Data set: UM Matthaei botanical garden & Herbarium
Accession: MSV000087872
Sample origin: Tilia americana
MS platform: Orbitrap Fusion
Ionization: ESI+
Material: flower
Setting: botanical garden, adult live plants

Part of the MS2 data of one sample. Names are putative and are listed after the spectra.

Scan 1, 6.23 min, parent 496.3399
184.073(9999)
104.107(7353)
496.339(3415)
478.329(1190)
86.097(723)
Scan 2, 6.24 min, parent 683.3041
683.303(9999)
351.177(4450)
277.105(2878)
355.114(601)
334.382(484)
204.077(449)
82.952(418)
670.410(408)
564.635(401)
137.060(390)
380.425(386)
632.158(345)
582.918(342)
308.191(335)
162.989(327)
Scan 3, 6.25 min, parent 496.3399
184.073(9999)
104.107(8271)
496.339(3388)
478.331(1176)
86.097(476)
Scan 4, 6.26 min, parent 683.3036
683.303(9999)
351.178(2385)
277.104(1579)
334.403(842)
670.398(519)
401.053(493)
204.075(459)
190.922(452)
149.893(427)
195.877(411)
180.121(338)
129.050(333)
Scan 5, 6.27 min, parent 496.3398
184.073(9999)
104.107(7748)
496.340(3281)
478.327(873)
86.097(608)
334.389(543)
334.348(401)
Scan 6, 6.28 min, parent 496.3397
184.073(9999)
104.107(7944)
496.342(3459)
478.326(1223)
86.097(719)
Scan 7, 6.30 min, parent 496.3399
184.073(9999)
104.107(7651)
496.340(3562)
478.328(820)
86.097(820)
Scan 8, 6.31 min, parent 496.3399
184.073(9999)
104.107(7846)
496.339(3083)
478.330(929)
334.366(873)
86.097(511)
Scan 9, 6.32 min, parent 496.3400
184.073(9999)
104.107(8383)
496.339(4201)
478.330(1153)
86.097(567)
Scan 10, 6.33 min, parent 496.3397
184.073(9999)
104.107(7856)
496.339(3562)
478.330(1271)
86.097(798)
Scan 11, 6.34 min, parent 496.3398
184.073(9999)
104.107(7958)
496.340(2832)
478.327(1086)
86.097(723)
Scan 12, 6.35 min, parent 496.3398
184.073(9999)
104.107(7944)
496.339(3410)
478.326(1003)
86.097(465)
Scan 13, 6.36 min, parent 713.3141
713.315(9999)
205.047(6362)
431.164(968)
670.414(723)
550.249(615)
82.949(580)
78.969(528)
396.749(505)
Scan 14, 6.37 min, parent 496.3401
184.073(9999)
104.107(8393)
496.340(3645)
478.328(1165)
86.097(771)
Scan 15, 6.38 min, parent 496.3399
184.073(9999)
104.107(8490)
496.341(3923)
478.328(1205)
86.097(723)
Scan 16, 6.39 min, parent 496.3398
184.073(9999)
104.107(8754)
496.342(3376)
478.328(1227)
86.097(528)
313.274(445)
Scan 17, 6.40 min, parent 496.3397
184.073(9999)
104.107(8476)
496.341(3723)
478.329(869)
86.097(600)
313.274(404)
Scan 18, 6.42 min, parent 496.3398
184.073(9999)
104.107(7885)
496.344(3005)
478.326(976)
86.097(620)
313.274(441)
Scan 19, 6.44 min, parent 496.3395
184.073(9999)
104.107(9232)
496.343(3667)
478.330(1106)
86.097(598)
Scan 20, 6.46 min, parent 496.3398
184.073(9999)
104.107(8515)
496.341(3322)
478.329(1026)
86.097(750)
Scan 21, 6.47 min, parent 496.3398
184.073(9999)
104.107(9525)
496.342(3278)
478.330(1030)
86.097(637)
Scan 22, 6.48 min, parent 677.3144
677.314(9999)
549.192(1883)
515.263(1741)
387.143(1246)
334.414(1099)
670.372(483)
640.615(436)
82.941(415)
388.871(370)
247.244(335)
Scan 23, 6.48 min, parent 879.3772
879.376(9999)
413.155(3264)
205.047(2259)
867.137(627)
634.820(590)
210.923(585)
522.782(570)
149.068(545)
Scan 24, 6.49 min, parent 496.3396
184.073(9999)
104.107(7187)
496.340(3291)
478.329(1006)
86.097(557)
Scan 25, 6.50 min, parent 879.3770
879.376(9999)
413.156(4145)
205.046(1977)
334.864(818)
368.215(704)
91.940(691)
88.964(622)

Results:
1 (496.3399): lysophosphatidylcholine; LPC 16:0; C24H50NO7P; [M+H]+.
2 (683.3041): Not annotated.
3 (496.3399): Level 3: LPC 16:0 | C24H50NO7P | [M+H]+.
4 (683.3036): Unassigned.
5 (496.3398): lysophosphatidylcholine; LPC 16:0; C24H50NO7P; [M+H]+.
6 (496.3397): LPC 16:0, C24H50NO7P, [M+H]+; lysophosphatidylcholine by its class-specific fragments. The spectrum gives chain length, not branching or attachment site.
7 (496.3399): lysophosphatidylcholine; LPC 16:0; C24H50NO7P; [M+H]+. Branching and the place of the chain on the backbone are not determined.
8 (496.3399): [M+H]+ of LPC 16:0, C24H50NO7P (rule-based lipid annotation). The spectrum gives chain length, not branching or attachment site.
9 (496.3400): lysophosphatidylcholine; LPC 16:0; C24H50NO7P; [M+H]+.
10 (496.3397): Lipid: LPC 16:0 (C24H50NO7P, [M+H]+). The spectrum gives chain length, not branching or attachment site.
11 (496.3398): Lipid: LPC 16:0 (C24H50NO7P, [M+H]+). Branching and the place of the chain on the backbone are not determined.
12 (496.3398): LPC 16:0, C24H50NO7P, [M+H]+; lysophosphatidylcholine by its class-specific fragments.
13 (713.3141): No annotation.
14 (496.3401): Level 3: LPC 16:0 | C24H50NO7P | [M+H]+. Branching and the place of the chain on the backbone are not determined.
15 (496.3399): lysophosphatidylcholine; LPC 16:0; C24H50NO7P; [M+H]+. The spectrum gives chain length, not branching or attachment site.
16 (496.3398): LPC 16:0, C24H50NO7P, [M+H]+; lysophosphatidylcholine by its class-specific fragments. Branching and the place of the chain on the backbone are not determined.
17 (496.3397): Level 3: LPC 16:0 | C24H50NO7P | [M+H]+. Branching and the place of the chain on the backbone are not determined.
18 (496.3398): lysophosphatidylcholine; LPC 16:0; C24H50NO7P; [M+H]+.
19 (496.3395): [M+H]+ of LPC 16:0, C24H50NO7P (rule-based lipid annotation). The spectrum gives chain length, not branching or attachment site.
20 (496.3398): [M+H]+ of LPC 16:0, C24H50NO7P (rule-based lipid annotation). Branching and the place of the chain on the backbone are not determined.
21 (496.3398): [M+H]+ of LPC 16:0, C24H50NO7P (rule-based lipid annotation). The spectrum gives chain length, not branching or attachment site.
22 (677.3144): No confident match or formula.
23 (879.3772): No annotation.
24 (496.3396): Level 3: LPC 16:0 | C24H50NO7P | [M+H]+. The spectrum gives chain length, not branching or attachment site.
25 (879.3770): Unassigned.
